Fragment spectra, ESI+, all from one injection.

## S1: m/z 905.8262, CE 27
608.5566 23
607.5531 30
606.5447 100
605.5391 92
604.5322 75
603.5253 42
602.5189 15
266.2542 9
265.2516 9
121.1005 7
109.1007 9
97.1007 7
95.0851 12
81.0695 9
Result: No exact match. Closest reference: TG 54:2 ([M+NH4]+ 904.8328), shifted by +0.9952 (+N -CH). So [M+NH4]+ of C56H105NO6. The link is tentative. Elutes at 15.3 min.
Peak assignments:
606.5447 = C38H72NO4+
265.2516 = C18H33O+
121.1005 = C9H13+
109.1007 = C8H13+
97.1007 = C7H13+
95.0851 = C7H11+

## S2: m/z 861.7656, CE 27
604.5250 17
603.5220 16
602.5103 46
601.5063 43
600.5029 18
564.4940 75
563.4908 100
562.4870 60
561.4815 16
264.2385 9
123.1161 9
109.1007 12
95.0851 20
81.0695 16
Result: The ion is C53H101N2O6+. This ion alone may not settle the call. Elutes at 14.5 min.
Peak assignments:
604.5250 = C38H70NO4+
603.5220 = C34H71N2O6+
602.5103 = C38H68NO4+
564.4940 = C35H66NO4+
123.1161 = C9H15+
109.1007 = C8H13+
95.0851 = C7H11+
81.0695 = C6H9+

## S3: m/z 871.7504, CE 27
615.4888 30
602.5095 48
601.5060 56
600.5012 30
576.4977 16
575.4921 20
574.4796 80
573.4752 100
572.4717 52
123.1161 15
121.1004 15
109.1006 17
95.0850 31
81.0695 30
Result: The ion is C54H99N2O6+. This ion alone may not settle the call. Elutes at 14.2 min.
Peak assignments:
602.5095 = C38H68NO4+
576.4977 = C36H66NO4+
575.4921 = C32H67N2O6+
574.4796 = C36H64NO4+
123.1161 = C9H15+
121.1004 = C9H13+
109.1006 = C8H13+
95.0850 = C7H11+
81.0695 = C6H9+

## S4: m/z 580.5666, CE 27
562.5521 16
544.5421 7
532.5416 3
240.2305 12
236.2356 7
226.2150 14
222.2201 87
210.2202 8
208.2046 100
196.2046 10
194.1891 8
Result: The ion is C37H74NO3+. Elutes at 12.5 min.
Peak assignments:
562.5521 = C37H72NO2+ (H2O lost)
544.5421 = C37H70NO+ (2 H2O lost)
240.2305 = C15H30NO+
236.2356 = C16H30N+
226.2150 = C14H28NO+
222.2201 = C15H28N+
210.2202 = C14H28N+
208.2046 = C14H26N+
196.2046 = C13H26N+
194.1891 = C13H24N+

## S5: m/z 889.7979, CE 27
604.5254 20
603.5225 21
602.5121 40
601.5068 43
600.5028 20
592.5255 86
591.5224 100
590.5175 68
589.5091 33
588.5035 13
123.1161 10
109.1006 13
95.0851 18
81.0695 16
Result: The ion is C55H105N2O6+. This ion alone may not settle the call. Elutes at 14.7 min.
Peak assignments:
604.5254 = C38H70NO4+
603.5225 = C34H71N2O6+
602.5121 = C38H68NO4+
601.5068 = C34H69N2O6+
592.5255 = C37H70NO4+
591.5224 = C33H71N2O6+
589.5091 = C33H69N2O6+
123.1161 = C9H15+
109.1006 = C8H13+
95.0851 = C7H11+
81.0695 = C6H9+

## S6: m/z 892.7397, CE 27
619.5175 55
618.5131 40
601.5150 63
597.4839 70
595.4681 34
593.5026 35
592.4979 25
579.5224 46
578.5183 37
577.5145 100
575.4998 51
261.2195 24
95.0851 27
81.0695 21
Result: The ion is C57H98NO6+. Elutes at 13.9 min.
Peak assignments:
601.5150 = C39H69O4+
597.4839 = C39H65O4+
595.4681 = C39H63O4+
577.5145 = C37H69O4+
575.4998 = C37H67O4+
261.2195 = C18H29O+
95.0851 = C7H11+
81.0695 = C6H9+

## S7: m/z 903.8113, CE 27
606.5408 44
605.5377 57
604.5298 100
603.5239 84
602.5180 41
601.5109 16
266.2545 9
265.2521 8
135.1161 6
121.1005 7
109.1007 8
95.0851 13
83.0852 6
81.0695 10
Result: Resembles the [M+NH4]+ spectrum of TG 52:3 (m/z 874.7858); the precursor differs by +CH3N. So [M+NH4]+ of C56H103NO6. Treat the relationship as a lead only. Elutes at 15.0 min.
Peak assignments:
604.5298 = C38H70NO4+
135.1161 = C10H15+
121.1005 = C9H13+
109.1007 = C8H13+
95.0851 = C7H11+
83.0852 = C6H11+
81.0695 = C6H9+

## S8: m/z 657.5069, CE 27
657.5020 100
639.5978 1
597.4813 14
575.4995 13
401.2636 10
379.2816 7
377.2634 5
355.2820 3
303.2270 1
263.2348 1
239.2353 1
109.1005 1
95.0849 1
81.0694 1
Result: Tentative composition C39H70NaO6+. Elutes at 12.4 min.
Peak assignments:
657.5020 = C39H70NaO6+ (precursor)
597.4813 = C37H66NaO4+ (C2H4O2 lost)
401.2636 = C23H38NaO4+
303.2270 = C18H32NaO2+
239.2353 = C16H31O+
109.1005 = C8H13+
95.0849 = C7H11+
81.0694 = C6H9+

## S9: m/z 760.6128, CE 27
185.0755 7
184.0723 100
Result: Lipid PC O-35:1 (C43H86NO7P, [M+H]+); chains and positions are not fixed. Elutes at 12.8 min.
Peak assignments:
184.0723 = C5H15NO4P+

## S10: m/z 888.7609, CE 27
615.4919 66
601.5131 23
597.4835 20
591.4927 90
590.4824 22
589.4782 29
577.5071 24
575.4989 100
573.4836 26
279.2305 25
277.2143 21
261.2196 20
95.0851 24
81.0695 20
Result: The ion is C55H102NO7+. Elutes at 13.5 min.
Peak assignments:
615.4919 = C39H67O5+
601.5131 = C39H69O4+
591.4927 = C37H67O5+
589.4782 = C37H65O5+
575.4989 = C37H67O4+
573.4836 = C37H65O4+
279.2305 = C18H31O2+
277.2143 = C18H29O2+
261.2196 = C18H29O+
95.0851 = C7H11+
81.0695 = C6H9+

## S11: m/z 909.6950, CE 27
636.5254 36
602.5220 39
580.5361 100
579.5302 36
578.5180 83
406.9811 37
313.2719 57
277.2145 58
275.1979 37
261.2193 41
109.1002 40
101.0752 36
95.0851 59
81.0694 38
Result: Tentative composition C55H98KO7+. Elutes at 13.8 min.
Peak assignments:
579.5302 = C37H71O4+
313.2719 = C19H37O3+
277.2145 = C18H29O2+
275.1979 = C18H27O2+
261.2193 = C18H29O+
109.1002 = C8H13+
95.0851 = C7H11+
81.0694 = C6H9+

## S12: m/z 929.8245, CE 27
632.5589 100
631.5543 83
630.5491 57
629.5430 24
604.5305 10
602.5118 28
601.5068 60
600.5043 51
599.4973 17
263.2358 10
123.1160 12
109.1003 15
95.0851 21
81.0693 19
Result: The ion is C58H109N2O6+. This ion alone may not settle the call. Elutes at 15.0 min.
Peak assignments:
632.5589 = C40H74NO4+
631.5543 = C36H75N2O6+
604.5305 = C38H70NO4+
601.5068 = C34H69N2O6+
263.2358 = C18H31O+
123.1160 = C9H15+
109.1003 = C8H13+
95.0851 = C7H11+
81.0693 = C6H9+

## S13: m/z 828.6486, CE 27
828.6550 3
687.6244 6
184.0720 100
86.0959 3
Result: The ion is C47H91NO8P+. Elutes at 13.5 min.
Peak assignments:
687.6244 = C45H83O4+ (C2H8NO4P lost)
184.0720 = C5H15NO4P+

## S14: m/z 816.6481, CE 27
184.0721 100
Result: Fragments are those of a phosphatidylcholine. Mass fits PC 38:1, C46H90NO8P, as [M+H]+. Elutes at 13.6 min.
Peak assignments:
184.0721 = C5H15NO4P+

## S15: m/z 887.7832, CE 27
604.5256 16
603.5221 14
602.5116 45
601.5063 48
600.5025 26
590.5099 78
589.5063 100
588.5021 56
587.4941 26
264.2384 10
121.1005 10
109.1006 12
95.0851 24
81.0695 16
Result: The ion is C55H103N2O6+. This ion alone may not settle the call. Elutes at 14.5 min.
Peak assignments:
604.5256 = C38H70NO4+
603.5221 = C34H71N2O6+
602.5116 = C38H68NO4+
590.5099 = C37H68NO4+
587.4941 = C33H67N2O6+
121.1005 = C9H13+
109.1006 = C8H13+
95.0851 = C7H11+
81.0695 = C6H9+

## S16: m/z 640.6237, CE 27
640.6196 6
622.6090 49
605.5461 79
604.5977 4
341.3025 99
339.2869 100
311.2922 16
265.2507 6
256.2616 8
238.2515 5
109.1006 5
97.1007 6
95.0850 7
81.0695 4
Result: The ion is C40H82NO4+. Likely class: Glycerolipids. Elutes at 13.1 min.
Peak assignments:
640.6196 = C40H82NO4+ (precursor)
622.6090 = C40H80NO3+ (H2O lost)
341.3025 = C21H41O3+
339.2869 = C21H39O3+
311.2922 = C20H39O2+
265.2507 = C18H33O+
256.2616 = C16H34NO+
238.2515 = C16H32N+
109.1006 = C8H13+
97.1007 = C7H13+
95.0850 = C7H11+
81.0695 = C6H9+

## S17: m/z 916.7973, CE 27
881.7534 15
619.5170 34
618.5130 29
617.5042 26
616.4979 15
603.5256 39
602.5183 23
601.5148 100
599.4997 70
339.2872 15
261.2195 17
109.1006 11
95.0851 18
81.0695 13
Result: The ion is C57H106NO7+. Likely class: Glycerolipids. Elutes at 13.6 min.
Peak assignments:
881.7534 = C57H101O6+ (H2O + NH3 lost)
601.5148 = C39H69O4+
599.4997 = C39H67O4+
339.2872 = C21H39O3+
261.2195 = C18H29O+
109.1006 = C8H13+
95.0851 = C7H11+
81.0695 = C6H9+

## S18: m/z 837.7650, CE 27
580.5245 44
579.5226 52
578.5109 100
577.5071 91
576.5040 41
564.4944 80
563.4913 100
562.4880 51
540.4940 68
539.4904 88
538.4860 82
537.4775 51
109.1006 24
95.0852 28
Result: The ion is C51H101N2O6+. This ion alone may not settle the call. Elutes at 14.8 min.
Peak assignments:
580.5245 = C36H70NO4+
578.5109 = C36H68NO4+
577.5071 = C32H69N2O6+
564.4944 = C35H66NO4+
563.4913 = C31H67N2O6+
540.4940 = C33H66NO4+
109.1006 = C8H13+
95.0852 = C7H11+

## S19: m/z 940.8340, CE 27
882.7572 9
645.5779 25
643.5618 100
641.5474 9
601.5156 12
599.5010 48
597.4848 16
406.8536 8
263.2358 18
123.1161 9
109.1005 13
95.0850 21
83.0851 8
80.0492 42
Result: The ion is C60H110NO6+. Likely class: Glycerolipids. Elutes at 15.1 min.
Peak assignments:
882.7572 = C56H100NO6+ (C4H10 lost)
645.5779 = C42H77O4+
643.5618 = C42H75O4+
641.5474 = C42H73O4+
601.5156 = C39H69O4+
599.5010 = C39H67O4+
597.4848 = C39H65O4+
263.2358 = C18H31O+
123.1161 = C9H15+
109.1005 = C8H13+
95.0850 = C7H11+
83.0851 = C6H11+

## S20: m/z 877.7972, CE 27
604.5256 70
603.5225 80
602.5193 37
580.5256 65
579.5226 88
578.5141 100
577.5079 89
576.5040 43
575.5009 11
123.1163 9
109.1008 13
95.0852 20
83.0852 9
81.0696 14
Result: The ion is C54H105N2O6+. This ion alone may not settle the call. Elutes at 14.8 min.
Peak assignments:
604.5256 = C38H70NO4+
603.5225 = C34H71N2O6+
580.5256 = C36H70NO4+
578.5141 = C36H68NO4+
577.5079 = C32H69N2O6+
123.1163 = C9H15+
109.1008 = C8H13+
95.0852 = C7H11+
83.0852 = C6H11+
81.0696 = C6H9+

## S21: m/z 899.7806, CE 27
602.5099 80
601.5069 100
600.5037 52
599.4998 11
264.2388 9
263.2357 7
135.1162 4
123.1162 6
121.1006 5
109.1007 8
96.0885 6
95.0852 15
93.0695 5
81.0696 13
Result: The ion is C56H103N2O6+. This ion alone may not settle the call. Elutes at 14.3 min.
Peak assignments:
602.5099 = C38H68NO4+
601.5069 = C34H69N2O6+
263.2357 = C18H31O+
135.1162 = C10H15+
123.1162 = C9H15+
121.1006 = C9H13+
109.1007 = C8H13+
95.0852 = C7H11+
93.0695 = C7H9+
81.0696 = C6H9+

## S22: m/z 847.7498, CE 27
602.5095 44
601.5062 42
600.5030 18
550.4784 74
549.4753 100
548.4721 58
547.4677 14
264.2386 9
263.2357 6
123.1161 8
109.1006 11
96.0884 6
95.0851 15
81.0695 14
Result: The ion is C52H99N2O6+. This ion alone may not settle the call. Elutes at 14.3 min.
Peak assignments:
602.5095 = C38H68NO4+
550.4784 = C34H64NO4+
263.2357 = C18H31O+
123.1161 = C9H15+
109.1006 = C8H13+
95.0851 = C7H11+
81.0695 = C6H9+

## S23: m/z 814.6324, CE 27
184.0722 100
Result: Ion C46H89NO8P+, likely [M+H]+ of C46H88NO8P; structure open. Elutes at 12.9 min.
Peak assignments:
184.0722 = C5H15NO4P+

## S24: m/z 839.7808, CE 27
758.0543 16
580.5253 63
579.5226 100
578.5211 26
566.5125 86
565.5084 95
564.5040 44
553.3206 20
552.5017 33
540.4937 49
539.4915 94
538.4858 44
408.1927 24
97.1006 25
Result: The ion is C51H103N2O6+. This ion alone may not settle the call. Elutes at 15.1 min.
Peak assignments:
580.5253 = C36H70NO4+
566.5125 = C35H68NO4+
540.4937 = C33H66NO4+
97.1006 = C7H13+

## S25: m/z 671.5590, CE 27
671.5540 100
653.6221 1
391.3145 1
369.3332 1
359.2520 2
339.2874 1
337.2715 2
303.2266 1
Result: Ion C41H76NaO5+, likely [M+Na]+ of C41H76O5; structure open. Elutes at 13.1 min.
Peak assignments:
671.5540 = C41H76NaO5+ (precursor)
391.3145 = C23H44NaO3+
369.3332 = C23H45O3+
359.2520 = C21H36NaO3+
303.2266 = C18H32NaO2+

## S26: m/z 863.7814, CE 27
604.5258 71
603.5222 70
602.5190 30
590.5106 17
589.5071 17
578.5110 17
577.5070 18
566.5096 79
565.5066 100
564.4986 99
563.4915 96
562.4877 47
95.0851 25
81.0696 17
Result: The ion is C53H103N2O6+. This ion alone may not settle the call. Elutes at 14.7 min.
Peak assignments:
604.5258 = C38H70NO4+
603.5222 = C34H71N2O6+
590.5106 = C37H68NO4+
589.5071 = C33H69N2O6+
578.5110 = C36H68NO4+
577.5070 = C32H69N2O6+
566.5096 = C35H68NO4+
564.4986 = C35H66NO4+
563.4915 = C31H67N2O6+
95.0851 = C7H11+
81.0696 = C6H9+

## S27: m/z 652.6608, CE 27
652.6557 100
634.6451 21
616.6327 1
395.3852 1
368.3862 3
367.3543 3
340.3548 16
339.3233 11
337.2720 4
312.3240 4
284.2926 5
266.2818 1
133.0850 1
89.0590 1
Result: Ion C42H86NO3+, likely [M+H]+ of C42H85NO3; structure open. Likely class: Sphingolipids. Elutes at 13.7 min.
Peak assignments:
652.6557 = C42H86NO3+ (precursor)
634.6451 = C42H84NO2+ (H2O lost)
616.6327 = C42H82NO+ (2 H2O lost)
395.3852 = C26H51O2+
368.3862 = C24H50NO+
367.3543 = C24H47O2+
340.3548 = C22H46NO+
339.3233 = C22H43O2+
312.3240 = C20H42NO+
284.2926 = C18H38NO+
266.2818 = C18H36N+

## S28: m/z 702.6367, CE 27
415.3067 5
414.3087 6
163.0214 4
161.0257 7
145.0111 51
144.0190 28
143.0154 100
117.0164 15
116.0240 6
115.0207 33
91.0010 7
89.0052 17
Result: Unknown. Elutes at 14.7 min.

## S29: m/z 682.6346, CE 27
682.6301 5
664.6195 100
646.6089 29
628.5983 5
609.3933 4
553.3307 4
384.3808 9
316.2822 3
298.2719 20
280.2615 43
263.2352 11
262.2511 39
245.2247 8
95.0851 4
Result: Ion C42H84NO5+, likely [M+H]+ of C42H83NO5; structure open. Elutes at 12.9 min.
Peak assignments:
682.6301 = C42H84NO5+ (precursor)
664.6195 = C42H82NO4+ (H2O lost)
646.6089 = C42H80NO3+ (2 H2O lost)
628.5983 = C42H78NO2+ (3 H2O lost)
384.3808 = C24H50NO2+
298.2719 = C18H36NO2+
280.2615 = C18H34NO+
263.2352 = C18H31O+
262.2511 = C18H32N+
245.2247 = C18H29+

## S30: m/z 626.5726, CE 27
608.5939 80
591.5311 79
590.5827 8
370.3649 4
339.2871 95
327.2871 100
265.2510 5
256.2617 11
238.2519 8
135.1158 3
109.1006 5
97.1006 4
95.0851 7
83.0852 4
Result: DG 17:0_18:1, C38H72O5, [M+NH4]+; diacylglycerol by its class-specific fragments. Elutes at 12.8 min.
Peak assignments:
591.5311 = C38H71O4+ (H2O + NH3 lost)
370.3649 = C23H48NO2+
339.2871 = C21H39O3+
327.2871 = C20H39O3+
265.2510 = C18H33O+
256.2617 = C16H34NO+
238.2519 = C16H32N+
109.1006 = C8H13+
97.1006 = C7H13+
95.0851 = C7H11+
83.0852 = C6H11+

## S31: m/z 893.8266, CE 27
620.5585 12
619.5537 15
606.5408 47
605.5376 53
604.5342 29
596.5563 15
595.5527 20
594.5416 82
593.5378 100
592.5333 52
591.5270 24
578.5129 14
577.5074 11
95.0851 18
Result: The ion is C55H109N2O6+. This ion alone may not settle the call. Elutes at 15.3 min.
Peak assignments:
620.5585 = C39H74NO4+
619.5537 = C35H75N2O6+
606.5408 = C38H72NO4+
596.5563 = C37H74NO4+
594.5416 = C37H72NO4+
578.5129 = C36H68NO4+
577.5074 = C32H69N2O6+
95.0851 = C7H11+

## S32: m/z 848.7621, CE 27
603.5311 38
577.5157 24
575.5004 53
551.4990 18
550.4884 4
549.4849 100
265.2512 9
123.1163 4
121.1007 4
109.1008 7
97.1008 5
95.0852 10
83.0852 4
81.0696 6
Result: Ion C53H102NO6+, likely [M+NH4]+ of C53H98O6; structure open. Likely class: Glycerolipids. Elutes at 14.8 min.
Peak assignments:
603.5311 = C39H71O4+
577.5157 = C37H69O4+
575.5004 = C37H67O4+
551.4990 = C35H67O4+
549.4849 = C35H65O4+
265.2512 = C18H33O+
123.1163 = C9H15+
121.1007 = C9H13+
109.1008 = C8H13+
97.1008 = C7H13+
95.0852 = C7H11+
83.0852 = C6H11+
81.0696 = C6H9+

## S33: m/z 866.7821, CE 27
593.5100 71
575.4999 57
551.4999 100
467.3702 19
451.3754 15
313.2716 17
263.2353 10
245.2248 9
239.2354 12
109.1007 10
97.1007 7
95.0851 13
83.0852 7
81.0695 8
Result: The ion is C53H104NO7+. Elutes at 14.3 min.
Peak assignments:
593.5100 = C37H69O5+
551.4999 = C35H67O4+
467.3702 = C28H51O5+
451.3754 = C28H51O4+
313.2716 = C19H37O3+
263.2353 = C18H31O+
245.2248 = C18H29+
239.2354 = C16H31O+
109.1007 = C8H13+
97.1007 = C7H13+
95.0851 = C7H11+
83.0852 = C6H11+
81.0695 = C6H9+

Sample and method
Source: Helicoverpa armigera
MS platform: Thermo Fusion Tribrid Orbitrap
Method: positive mode
Medium: artificial diet
Material: whole larvae
Treatment: artificial diet (control)
Time: early response (0.5-6 h)
Sample metadata: sample source: Early
Study: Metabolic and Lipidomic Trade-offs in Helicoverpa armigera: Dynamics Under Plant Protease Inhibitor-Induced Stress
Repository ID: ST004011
